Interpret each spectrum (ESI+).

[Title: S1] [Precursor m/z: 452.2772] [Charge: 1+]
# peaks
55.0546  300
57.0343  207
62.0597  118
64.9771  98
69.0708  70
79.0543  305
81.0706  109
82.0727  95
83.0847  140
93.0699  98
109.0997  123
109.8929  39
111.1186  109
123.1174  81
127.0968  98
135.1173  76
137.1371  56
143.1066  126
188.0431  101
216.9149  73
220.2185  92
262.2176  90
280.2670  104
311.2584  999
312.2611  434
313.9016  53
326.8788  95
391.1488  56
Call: Lipid: LPE 16:1 (C21H42NO7P, [M+H]+). It comes off at 920 s.
Assigned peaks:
311.2584 = C19H35O3+ (loss of C2H8NO4P)
143.1066 = C8H15O2+
135.1173 = C10H15+
123.1174 = C9H15+
93.0699 = C7H9+
83.0847 = C6H11+
81.0706 = C6H9+
79.0543 = C6H7+
69.0708 = C5H9+
62.0597 = C2H8NO+
57.0343 = C3H5O+
55.0546 = C4H7+

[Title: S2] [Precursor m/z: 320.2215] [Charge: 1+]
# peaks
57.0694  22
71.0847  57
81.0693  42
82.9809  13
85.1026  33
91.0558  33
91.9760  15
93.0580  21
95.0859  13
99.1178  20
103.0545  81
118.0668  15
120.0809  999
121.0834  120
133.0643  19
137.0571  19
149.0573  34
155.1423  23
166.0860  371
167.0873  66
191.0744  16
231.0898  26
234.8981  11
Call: C19H29NO3, seen as [M+H]+. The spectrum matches Phe-C10:0, CCCCCCCCCC(=O)NC(Cc1ccccc1)C(=O)O (MSI level 2). No standard was run, so an isomer is possible. It comes off at 928 s.
Assigned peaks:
166.0860 = C9H12NO2+ from *NC(Cc1ccccc1)C(=O)O
155.1423 = C10H19O+ from *C(=O)CCCCCCCCC
120.0809 = C8H10N+ phenylalanine immonium
103.0545 = C8H7+
95.0859 = C7H11+
81.0693 = C6H9+
71.0847 = C5H11+ from *CCCCC
57.0694 = C4H9+ from *CCCC

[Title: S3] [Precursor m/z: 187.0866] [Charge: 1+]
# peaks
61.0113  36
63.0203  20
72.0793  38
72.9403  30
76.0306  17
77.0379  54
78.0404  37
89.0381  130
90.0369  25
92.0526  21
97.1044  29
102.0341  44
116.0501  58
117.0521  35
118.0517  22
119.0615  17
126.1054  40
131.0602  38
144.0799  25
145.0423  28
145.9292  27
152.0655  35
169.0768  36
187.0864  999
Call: Ion C11H11N2O+, likely [M+H]+ of C11H10N2O; structure open. It comes off at 939 s.
Assigned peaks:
187.0864 = precursor
169.0768 = C11H9N2+ (loss of H2O)
144.0799 = C10H10N+ (loss of HNCO)
131.0602 = C8H7N2+ (loss of C3H4O)
118.0517 = C7H6N2+•
116.0501 = C8H6N+ (loss of C3H5NO)
102.0341 = C7H4N+ (loss of C4H7NO)
89.0381 = C7H5+ (loss of C4H6N2O)
77.0379 = C6H5+ (loss of C5H6N2O)
76.0306 = C6H4+•
Possible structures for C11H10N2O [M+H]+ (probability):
2-(2-benzofuranyl)-4,5-dihydro-1H-imidazole, c1ccc2oc(C3=NCCN3)cc2c1 19%
4-(1H-indazol-5-yl)but-3-en-2-one, CC(=O)C=Cc1ccc2[nH]ncc2c1 4%
not listed 77%

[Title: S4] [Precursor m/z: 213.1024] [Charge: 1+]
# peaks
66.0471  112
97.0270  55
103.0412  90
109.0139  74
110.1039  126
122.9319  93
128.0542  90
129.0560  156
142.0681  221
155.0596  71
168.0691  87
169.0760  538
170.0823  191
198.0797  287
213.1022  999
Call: Ion C13H13N2O+, likely [M+H]+ of C13H12N2O; structure open. It comes off at 938 s.
Assigned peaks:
213.1022 = precursor
198.0797 = C12H10N2O+•
169.0760 = C11H9N2+ (loss of C2H4O)
168.0691 = C11H8N2+•
155.0596 = C10H7N2+ (loss of C3H6O)
103.0412 = C7H5N+•
Possible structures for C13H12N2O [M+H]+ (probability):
Harmine, COc1ccc2c(c1)[nH]c1c(C)nccc12 39%
6-Methoxyharman, COc1ccc2[nH]c3c(C)nccc3c2c1 22%
7-methoxy-4-methyl-5H-pyrido[3,2-b]indole, COc1ccc2c(c1)[nH]c1c(C)ccnc12 5%
7-methoxy-1-methyl-5H-pyrido[4,3-b]indole, COc1ccc2c(c1)[nH]c1ccnc(C)c12 3%
not listed 31%

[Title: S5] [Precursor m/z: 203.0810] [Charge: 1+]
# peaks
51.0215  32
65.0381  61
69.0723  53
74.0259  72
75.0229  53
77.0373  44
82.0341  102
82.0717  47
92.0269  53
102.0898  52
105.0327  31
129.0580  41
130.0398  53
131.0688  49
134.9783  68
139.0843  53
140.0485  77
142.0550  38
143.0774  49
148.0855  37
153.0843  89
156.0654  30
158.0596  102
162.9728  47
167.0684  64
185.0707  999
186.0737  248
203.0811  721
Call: Ion C11H11N2O2+, likely [M+H]+ of C11H10N2O2; structure open. It comes off at 942 s.
Assigned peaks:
203.0811 = precursor
185.0707 = C11H9N2O+ (loss of H2O)
158.0596 = C10H8NO+ (loss of CH3NO)
65.0381 = C5H5+ (loss of C6H6N2O2)
Possible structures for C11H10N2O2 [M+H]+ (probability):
Vasicinone, O=c1c2ccccc2nc2n1CCC2O 35%
not listed 65%

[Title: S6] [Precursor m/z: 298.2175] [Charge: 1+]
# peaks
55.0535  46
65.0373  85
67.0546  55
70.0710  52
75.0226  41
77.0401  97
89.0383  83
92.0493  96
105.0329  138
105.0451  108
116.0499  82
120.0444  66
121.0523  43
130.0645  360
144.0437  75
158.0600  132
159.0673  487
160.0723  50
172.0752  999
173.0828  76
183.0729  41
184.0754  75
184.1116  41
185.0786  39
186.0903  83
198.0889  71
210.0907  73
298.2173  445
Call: Ion C20H28NO+, likely [M+H]+ of C20H27NO; structure open. Class: Quinolines and derivatives. It comes off at 954 s.
Assigned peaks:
298.2173 = precursor
184.1116 = C13H14N+ (loss of C7H14O)
184.0754 = C12H10NO+ (loss of C8H18)
172.0752 = C11H10NO+ (loss of C9H18)
159.0673 = C10H9NO+•
158.0600 = C10H8NO+ (loss of C10H20)
144.0437 = C9H6NO+ (loss of C11H22)
130.0645 = C9H8N+ (loss of C11H20O)
120.0444 = C7H6NO+ (loss of C13H22)
116.0499 = C8H6N+ (loss of C12H22O)
105.0329 = C7H5O+ (loss of C13H23N)
92.0493 = C6H6N+
89.0383 = C7H5+
67.0546 = C5H7+
55.0535 = C4H7+
Possible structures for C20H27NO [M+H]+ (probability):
2-[(Z)-undec-4-enyl]-1H-quinolin-4-one, CCCCCCC=CCCCc1cc(=O)c2ccccc2[nH]1 22%
not listed 78%

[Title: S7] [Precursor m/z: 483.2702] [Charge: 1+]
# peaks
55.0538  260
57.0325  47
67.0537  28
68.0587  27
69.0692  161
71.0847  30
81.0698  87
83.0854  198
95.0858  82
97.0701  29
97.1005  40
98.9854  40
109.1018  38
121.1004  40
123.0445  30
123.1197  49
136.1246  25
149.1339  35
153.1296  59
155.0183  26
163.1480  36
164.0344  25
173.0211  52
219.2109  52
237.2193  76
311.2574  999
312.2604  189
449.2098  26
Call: Ion C22H44O9P+, likely [M+H]+ of C22H43O9P; structure open. Class: Glycerophospholipids. It comes off at 967 s.
Assigned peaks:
311.2574 = C19H35O3+ (loss of C3H9O6P)
219.2109 = C16H27+
173.0211 = C3H10O6P+
121.1004 = C9H13+
97.1005 = C7H13+
95.0858 = C7H11+
83.0854 = C6H11+
81.0698 = C6H9+
69.0692 = C5H9+
57.0325 = C3H5O+
55.0538 = C4H7+

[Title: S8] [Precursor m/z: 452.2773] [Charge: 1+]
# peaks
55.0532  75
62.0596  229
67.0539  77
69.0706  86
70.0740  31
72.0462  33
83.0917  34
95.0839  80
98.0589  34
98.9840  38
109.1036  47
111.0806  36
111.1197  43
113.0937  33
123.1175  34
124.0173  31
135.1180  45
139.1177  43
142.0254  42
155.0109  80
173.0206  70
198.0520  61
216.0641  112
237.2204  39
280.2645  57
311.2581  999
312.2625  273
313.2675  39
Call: Level 3: LPE 16:1 | C21H42NO7P | [M+H]+. Double-bond position and branching are not determined. It comes off at 922 s.
Assigned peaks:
311.2581 = C19H35O3+ (loss of C2H8NO4P)
280.2645 = C18H34NO+ (loss of C3H9O6P)
216.0641 = C5H15NO6P+
198.0520 = C5H13NO5P+
173.0206 = C3H10O6P+
155.0109 = C3H8O5P+
142.0254 = C2H9NO4P+
69.0706 = C5H9+
67.0539 = C5H7+
62.0596 = C2H8NO+

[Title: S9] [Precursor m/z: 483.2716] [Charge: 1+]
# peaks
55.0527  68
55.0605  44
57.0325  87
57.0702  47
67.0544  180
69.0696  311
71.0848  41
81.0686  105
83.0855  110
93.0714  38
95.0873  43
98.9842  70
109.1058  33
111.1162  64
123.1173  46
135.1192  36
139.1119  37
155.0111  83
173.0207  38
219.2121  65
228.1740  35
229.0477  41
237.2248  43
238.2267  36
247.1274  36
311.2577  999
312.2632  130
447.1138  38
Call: Ion C22H44O9P+, likely [M+H]+ of C22H43O9P; structure open. Class: Glycerophospholipids. It comes off at 969 s.
Assigned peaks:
311.2577 = C19H35O3+ (loss of C3H9O6P)
229.0477 = C6H14O7P+
155.0111 = C3H8O5P+
123.1173 = C9H15+
111.1162 = C8H15+
98.9842 = H4O4P+
83.0855 = C6H11+
71.0848 = C5H11+
69.0696 = C5H9+
67.0544 = C5H7+
57.0702 = C4H9+
57.0325 = C3H5O+

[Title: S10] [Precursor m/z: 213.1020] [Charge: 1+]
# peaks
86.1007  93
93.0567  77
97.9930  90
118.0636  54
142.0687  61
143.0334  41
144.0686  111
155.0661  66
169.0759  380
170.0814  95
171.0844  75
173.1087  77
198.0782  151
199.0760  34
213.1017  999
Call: Ion C13H13N2O+, likely [M+H]+ of C13H12N2O; structure open. It comes off at 922 s.
Assigned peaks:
213.1017 = precursor
198.0782 = C12H10N2O+•
169.0759 = C11H9N2+ (loss of C2H4O)
144.0686 = C9H8N2+•
93.0567 = C6H7N+•
Possible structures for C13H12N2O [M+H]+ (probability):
Harmine, COc1ccc2c(c1)[nH]c1c(C)nccc12 39%
6-Methoxyharman, COc1ccc2[nH]c3c(C)nccc3c2c1 10%
not listed 51%

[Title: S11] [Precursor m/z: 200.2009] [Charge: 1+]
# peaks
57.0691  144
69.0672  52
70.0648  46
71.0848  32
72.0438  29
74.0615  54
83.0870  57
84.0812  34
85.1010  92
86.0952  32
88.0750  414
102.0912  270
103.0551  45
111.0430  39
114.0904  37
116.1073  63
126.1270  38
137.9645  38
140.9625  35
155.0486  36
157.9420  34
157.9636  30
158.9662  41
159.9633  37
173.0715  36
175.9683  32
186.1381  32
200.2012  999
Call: Ion C12H26NO+, likely [M+H]+ of C12H25NO; structure open. It comes off at 931 s.
Assigned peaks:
200.2012 = precursor
126.1270 = C8H16N+ (loss of C4H10O)
116.1073 = C6H14NO+ (loss of C6H12)
114.0904 = C6H12NO+ (loss of C6H14)
102.0912 = C5H12NO+ (loss of C7H14)
88.0750 = C4H10NO+ (loss of C8H16)
85.1010 = C6H13+ (loss of C6H13NO)
84.0812 = C5H10N+ (loss of C7H16O)
72.0438 = C3H6NO+ (loss of C9H20)
71.0848 = C5H11+ (loss of C7H15NO)
70.0648 = C4H8N+ (loss of C8H18O)
57.0691 = C4H9+ (loss of C8H17NO)
Possible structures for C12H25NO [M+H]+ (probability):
Dodecanamide, CCCCCCCCCCCC(N)=O 47%
not listed 53%

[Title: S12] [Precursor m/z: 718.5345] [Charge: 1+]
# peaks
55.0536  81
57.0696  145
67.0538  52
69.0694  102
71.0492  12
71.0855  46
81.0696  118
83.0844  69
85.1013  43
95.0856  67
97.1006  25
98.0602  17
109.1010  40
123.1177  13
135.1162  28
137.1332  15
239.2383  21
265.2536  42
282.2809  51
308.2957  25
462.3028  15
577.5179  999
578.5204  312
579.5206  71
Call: Fragments are those of a phosphatidylethanolamine. Mass fits PE 34:1, C39H76NO8P, as [M+H]+. Sum composition; the individual chains are not resolved. It comes off at 953 s.
Assigned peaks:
577.5179 = C37H69O4+ (loss of C2H8NO4P)
265.2536 = C18H33O+
95.0856 = C7H11+
85.1013 = C6H13+
81.0696 = C6H9+
71.0855 = C5H11+
69.0694 = C5H9+
67.0538 = C5H7+
57.0696 = C4H9+
55.0536 = C4H7+

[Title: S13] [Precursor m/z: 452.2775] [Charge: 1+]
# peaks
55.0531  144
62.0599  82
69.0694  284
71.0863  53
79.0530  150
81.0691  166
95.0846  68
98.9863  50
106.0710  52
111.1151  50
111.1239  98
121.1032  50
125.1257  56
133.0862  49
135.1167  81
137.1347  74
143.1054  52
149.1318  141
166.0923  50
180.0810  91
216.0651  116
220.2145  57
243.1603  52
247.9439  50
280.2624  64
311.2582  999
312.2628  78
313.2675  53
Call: [M+H]+ of LPE 16:1, C21H42NO7P (rule-based lipid annotation). Double-bond position and branching are not determined. It comes off at 921 s.
Assigned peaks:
311.2582 = C19H35O3+ (loss of C2H8NO4P)
180.0810 = C13H10N+
149.1318 = C11H17+
135.1167 = C10H15+
133.0862 = C6H13O3+
95.0846 = C7H11+
81.0691 = C6H9+
71.0863 = C5H11+
69.0694 = C5H9+
62.0599 = C2H8NO+

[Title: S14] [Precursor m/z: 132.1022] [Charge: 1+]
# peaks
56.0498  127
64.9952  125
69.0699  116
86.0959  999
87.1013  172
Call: Ion C6H14NO2+, likely [M+H]+ of C6H13NO2; structure open. Class: Carboxylic acids and derivatives. It comes off at 973 s.
Assigned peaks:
86.0959 = C5H12N+ (loss of CH2O2)
69.0699 = C5H9+ (loss of CH5NO2)
56.0498 = C3H6N+ (loss of C3H8O2)
Possible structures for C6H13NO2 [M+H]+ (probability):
Isoleucine, CCC(C)C(N)C(=O)O 30%
Leucine, CC(C)CC(N)C(=O)O 12%
Norleucine, CCCCC(N)C(=O)O 5%
not listed 53%

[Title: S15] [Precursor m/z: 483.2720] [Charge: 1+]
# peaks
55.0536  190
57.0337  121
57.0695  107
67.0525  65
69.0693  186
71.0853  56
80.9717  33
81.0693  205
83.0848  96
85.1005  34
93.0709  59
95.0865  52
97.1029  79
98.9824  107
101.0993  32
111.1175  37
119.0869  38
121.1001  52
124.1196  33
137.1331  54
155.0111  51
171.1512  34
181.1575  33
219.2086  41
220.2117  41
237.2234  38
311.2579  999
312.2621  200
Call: Ion C22H44O9P+, likely [M+H]+ of C22H43O9P; structure open. Class: Glycerophospholipids. It comes off at 968 s.
Assigned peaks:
311.2579 = C19H35O3+ (loss of C3H9O6P)
155.0111 = C3H8O5P+
137.1331 = C10H17+
95.0865 = C7H11+
93.0709 = C7H9+
83.0848 = C6H11+
81.0693 = C6H9+
71.0853 = C5H11+
69.0693 = C5H9+
57.0695 = C4H9+
57.0337 = C3H5O+
55.0536 = C4H7+

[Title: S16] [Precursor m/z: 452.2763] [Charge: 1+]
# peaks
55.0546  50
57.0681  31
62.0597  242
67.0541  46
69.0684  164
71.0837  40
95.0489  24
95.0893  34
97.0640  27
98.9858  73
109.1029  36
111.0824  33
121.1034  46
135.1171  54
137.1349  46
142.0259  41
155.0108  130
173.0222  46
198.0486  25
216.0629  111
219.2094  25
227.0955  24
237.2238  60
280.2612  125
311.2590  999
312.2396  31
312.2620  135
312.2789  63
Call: lysophosphatidylethanolamine; LPE 16:1; C21H42NO7P; [M+H]+. Double-bond position and branching are not determined. It comes off at 923 s.
Assigned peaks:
311.2590 = C19H35O3+ (loss of C2H8NO4P)
216.0629 = C5H15NO6P+
155.0108 = C3H8O5P+
142.0259 = C2H9NO4P+
135.1171 = C10H15+
67.0541 = C5H7+
62.0597 = C2H8NO+
55.0546 = C4H7+

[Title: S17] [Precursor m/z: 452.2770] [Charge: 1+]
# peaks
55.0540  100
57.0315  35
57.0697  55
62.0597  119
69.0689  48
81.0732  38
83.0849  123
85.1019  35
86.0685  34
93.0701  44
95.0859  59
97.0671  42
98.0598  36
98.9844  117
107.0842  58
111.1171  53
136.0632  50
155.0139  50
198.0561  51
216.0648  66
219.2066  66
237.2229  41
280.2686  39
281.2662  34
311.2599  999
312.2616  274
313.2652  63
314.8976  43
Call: Fragments are those of a lysophosphatidylethanolamine. Mass fits LPE 16:1, C21H42NO7P, as [M+H]+. It comes off at 922 s.
Assigned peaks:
111.1171 = C8H15+
98.9844 = H4O4P+
95.0859 = C7H11+
93.0701 = C7H9+
83.0849 = C6H11+
69.0689 = C5H9+
62.0597 = C2H8NO+
57.0697 = C4H9+
55.0540 = C4H7+

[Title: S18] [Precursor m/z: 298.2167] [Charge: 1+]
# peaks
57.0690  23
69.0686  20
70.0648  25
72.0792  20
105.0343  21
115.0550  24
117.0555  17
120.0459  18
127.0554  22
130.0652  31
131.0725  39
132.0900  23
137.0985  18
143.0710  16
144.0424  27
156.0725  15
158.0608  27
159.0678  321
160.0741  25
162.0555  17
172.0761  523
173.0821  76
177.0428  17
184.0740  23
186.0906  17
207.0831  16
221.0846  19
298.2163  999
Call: Ion C20H28NO+, likely [M+H]+ of C20H27NO; structure open. Class: Quinolines and derivatives. It comes off at 935 s.
Assigned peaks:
298.2163 = precursor
172.0761 = C11H10NO+ (loss of C9H18)
159.0678 = C10H9NO+•
158.0608 = C10H8NO+ (loss of C10H20)
130.0652 = C9H8N+ (loss of C11H20O)
115.0550 = C9H7+ (loss of C11H21NO)
70.0648 = C4H8N+
57.0690 = C4H9+
Possible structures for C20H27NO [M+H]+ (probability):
2-[(Z)-undec-4-enyl]-1H-quinolin-4-one, CCCCCCC=CCCCc1cc(=O)c2ccccc2[nH]1 22%
not listed 78%

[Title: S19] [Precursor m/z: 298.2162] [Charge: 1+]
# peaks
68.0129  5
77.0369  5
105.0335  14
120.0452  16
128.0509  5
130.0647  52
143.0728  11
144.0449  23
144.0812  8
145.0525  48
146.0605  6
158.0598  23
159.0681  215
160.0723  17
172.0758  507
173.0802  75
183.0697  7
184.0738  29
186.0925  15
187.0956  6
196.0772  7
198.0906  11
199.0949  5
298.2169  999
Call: Ion C20H28NO+, likely [M+H]+ of C20H27NO; structure open. Class: Quinolines and derivatives. It comes off at 937 s.
Assigned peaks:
298.2169 = precursor
172.0758 = C11H10NO+ (loss of C9H18)
159.0681 = C10H9NO+•
158.0598 = C10H8NO+ (loss of C10H20)
144.0449 = C9H6NO+ (loss of C11H22)
130.0647 = C9H8N+ (loss of C11H20O)
Possible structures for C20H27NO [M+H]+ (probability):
2-[(Z)-undec-4-enyl]-1H-quinolin-4-one, CCCCCCC=CCCCc1cc(=O)c2ccccc2[nH]1 22%
not listed 78%

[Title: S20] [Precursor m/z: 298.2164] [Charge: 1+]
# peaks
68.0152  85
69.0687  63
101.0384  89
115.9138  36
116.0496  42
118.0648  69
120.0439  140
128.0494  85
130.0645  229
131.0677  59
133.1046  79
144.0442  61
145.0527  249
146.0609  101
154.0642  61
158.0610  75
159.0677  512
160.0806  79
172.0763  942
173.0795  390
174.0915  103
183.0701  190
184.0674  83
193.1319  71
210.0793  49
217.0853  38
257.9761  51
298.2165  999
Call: Ion C20H28NO+, likely [M+H]+ of C20H27NO; structure open. Class: Quinolines and derivatives. It comes off at 954 s.
Assigned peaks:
298.2165 = precursor
174.0915 = C11H12NO+ (loss of C9H16)
172.0763 = C11H10NO+ (loss of C9H18)
159.0677 = C10H9NO+•
158.0610 = C10H8NO+ (loss of C10H20)
154.0642 = C11H8N+ (loss of C9H20O)
146.0609 = C9H8NO+ (loss of C11H20)
145.0527 = C9H7NO+•
144.0442 = C9H6NO+ (loss of C11H22)
130.0645 = C9H8N+ (loss of C11H20O)
128.0494 = C9H6N+ (loss of C11H22O)
120.0439 = C7H6NO+ (loss of C13H22)
118.0648 = C8H8N+ (loss of C12H20O)
116.0496 = C8H6N+ (loss of C12H22O)
101.0384 = C8H5+ (loss of C12H23NO)
Possible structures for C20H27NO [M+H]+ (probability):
2-[(Z)-undec-4-enyl]-1H-quinolin-4-one, CCCCCCC=CCCCc1cc(=O)c2ccccc2[nH]1 22%
not listed 78%

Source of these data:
Organism or sample type: Pseudomonas aeruginosa
Instrument: timsTOF Pro
This injection: strain: isolate ESP083; extract: methanol; material: bacterial cell pellet; method: reversed-phase C18 LC-MS, ESI positive, timsTOF Pro; medium: LB medium; time: grown to OD600 about 2
Data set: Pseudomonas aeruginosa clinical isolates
